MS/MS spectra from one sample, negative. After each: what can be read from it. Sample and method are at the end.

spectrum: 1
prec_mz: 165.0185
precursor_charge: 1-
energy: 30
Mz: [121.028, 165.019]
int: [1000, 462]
C8H5O4-; most likely C8H6O4 as [M-H]-. No structure assigned. Confidence 0.97. Retention 1.3 min.
Peak formulas, by exact mass: m/z 165.019 C8H5O4- (precursor); m/z 121.028 C7H5O2- (loss of CO2)

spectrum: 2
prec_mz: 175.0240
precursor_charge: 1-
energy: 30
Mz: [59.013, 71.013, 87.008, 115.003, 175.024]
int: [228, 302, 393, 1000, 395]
Putatively Ascorbic acid (C6H8O6, [M-H]-): O=C1OC(C(O)CO)C(O)=C1O Alternative with the same formula: OCC(O)c1oc(O)c(O)c1O. Retention 1.4 min.
Peak formulas, by exact mass: m/z 175.024 C6H7O6- (precursor); m/z 115.003 C4H3O4- (loss of C2H4O2); m/z 87.008 C3H3O3- (loss of C3H4O3); m/z 71.013 C3H3O2-; m/z 59.013 C2H3O2-

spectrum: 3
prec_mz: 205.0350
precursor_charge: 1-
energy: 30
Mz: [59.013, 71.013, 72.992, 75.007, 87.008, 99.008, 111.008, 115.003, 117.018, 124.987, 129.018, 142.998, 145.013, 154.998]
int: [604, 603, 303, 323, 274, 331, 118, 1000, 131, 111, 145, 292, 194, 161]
Composition C7H9O7-; not identified further. Confidence 1.00. Retention 1.4 min.
Peak formulas, by exact mass: m/z 145.013 C5H5O5- (loss of C2H4O2); m/z 142.998 C5H3O5- (loss of C2H6O2); m/z 129.018 C5H5O4- (loss of C2H4O3); m/z 117.018 C4H5O4- (loss of C3H4O3); m/z 115.003 C4H3O4- (loss of C3H6O3); m/z 111.008 C5H3O3- (loss of C2H6O4); m/z 99.008 C4H3O3-; m/z 87.008 C3H3O3-; m/z 75.007 C2H3O3-; m/z 72.992 C2HO3-; m/z 71.013 C3H3O2-; m/z 59.013 C2H3O2-

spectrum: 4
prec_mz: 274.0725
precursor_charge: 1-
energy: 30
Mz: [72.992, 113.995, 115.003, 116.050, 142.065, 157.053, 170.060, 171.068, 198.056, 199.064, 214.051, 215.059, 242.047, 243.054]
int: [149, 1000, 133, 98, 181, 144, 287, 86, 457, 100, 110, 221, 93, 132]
Composition C14H12NO5-; not identified further. Confidence 0.92. Retention 1.4 min.
Peak formulas, by exact mass: m/z 170.060 C11H8NO-; m/z 157.053 C10H7NO-•; m/z 142.065 C10H8N-; m/z 116.050 C8H6N-; m/z 115.003 C4H3O4-; m/z 113.995 C4H2O4-•; m/z 72.992 C2HO3-

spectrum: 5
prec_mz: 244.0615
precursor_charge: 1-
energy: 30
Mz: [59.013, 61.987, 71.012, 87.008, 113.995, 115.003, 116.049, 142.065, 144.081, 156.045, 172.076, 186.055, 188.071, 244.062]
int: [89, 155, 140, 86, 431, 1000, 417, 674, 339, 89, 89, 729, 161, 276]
Composition C13H10NO4-; not identified further. Confidence 0.99. Retention 1.4 min.
Peak formulas, by exact mass: m/z 244.062 C13H10NO4- (precursor); m/z 188.071 C11H10NO2- (loss of C2O2); m/z 186.055 C11H8NO2- (loss of C2H2O2); m/z 172.076 C11H10NO- (loss of C2O3); m/z 156.045 C10H6NO- (loss of C3H4O3); m/z 144.081 C10H10N- (loss of C3O4); m/z 142.065 C10H8N-; m/z 116.049 C8H6N-; m/z 115.003 C4H3O4-; m/z 113.995 C4H2O4-•; m/z 87.008 C3H3O3-; m/z 71.012 C3H3O2-; m/z 59.013 C2H3O2-

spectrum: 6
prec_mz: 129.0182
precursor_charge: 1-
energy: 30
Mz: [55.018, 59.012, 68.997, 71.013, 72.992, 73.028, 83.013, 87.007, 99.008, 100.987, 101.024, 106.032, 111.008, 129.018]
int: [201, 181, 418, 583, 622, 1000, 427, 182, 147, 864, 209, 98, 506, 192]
Composition C5H5O4-; not identified further. Confidence 0.92. Retention 1.4 min.
Peak formulas, by exact mass: m/z 129.018 C5H5O4- (precursor); m/z 111.008 C5H3O3- (loss of H2O); m/z 101.024 C4H5O3- (loss of CO); m/z 100.987 C3HO4- (loss of C2H4); m/z 99.008 C4H3O3- (loss of CH2O); m/z 87.007 C3H3O3- (loss of C2H2O); m/z 83.013 C4H3O2- (loss of CH2O2); m/z 73.028 C3H5O2- (loss of C2O2); m/z 72.992 C2HO3- (loss of C3H4O); m/z 71.013 C3H3O2- (loss of C2H2O2); m/z 68.997 C3HO2- (loss of C2H4O2); m/z 59.012 C2H3O2- (loss of C3H2O2); m/z 55.018 C3H3O- (loss of C2H2O3)

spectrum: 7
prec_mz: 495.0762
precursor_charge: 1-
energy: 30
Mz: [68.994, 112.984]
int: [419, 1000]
C19H18F3O12-; most likely C17H18O10 as [M+CF3COO]-. No structure assigned. This ion alone may not settle the call. Confidence 0.92. Retention 1.3 min.
Peak formulas, by exact mass: m/z 112.984 C2F3O2-; m/z 68.994 CF3-

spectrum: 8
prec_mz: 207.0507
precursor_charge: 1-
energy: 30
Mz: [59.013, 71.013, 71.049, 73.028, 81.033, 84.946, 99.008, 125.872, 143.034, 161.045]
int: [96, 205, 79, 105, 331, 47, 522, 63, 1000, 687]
Composition C7H11O7-; not identified further. Confidence 1.00. Retention 1.4 min.
Peak formulas, by exact mass: m/z 161.045 C6H9O5- (loss of CH2O2); m/z 143.034 C6H7O4- (loss of CH2O2 + H2O); m/z 99.008 C4H3O3-; m/z 81.033 C5H5O-; m/z 73.028 C3H5O2-; m/z 71.049 C4H7O-; m/z 71.013 C3H3O2-; m/z 59.013 C2H3O2-

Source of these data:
Source: Arabidopsis thaliana
Mass spectrometer: Thermo Q Exactive HF hybrid Orbitrap
Sample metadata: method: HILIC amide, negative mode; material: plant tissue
Project: Arabidopsis Nit1 knockout metabolomics
Accession: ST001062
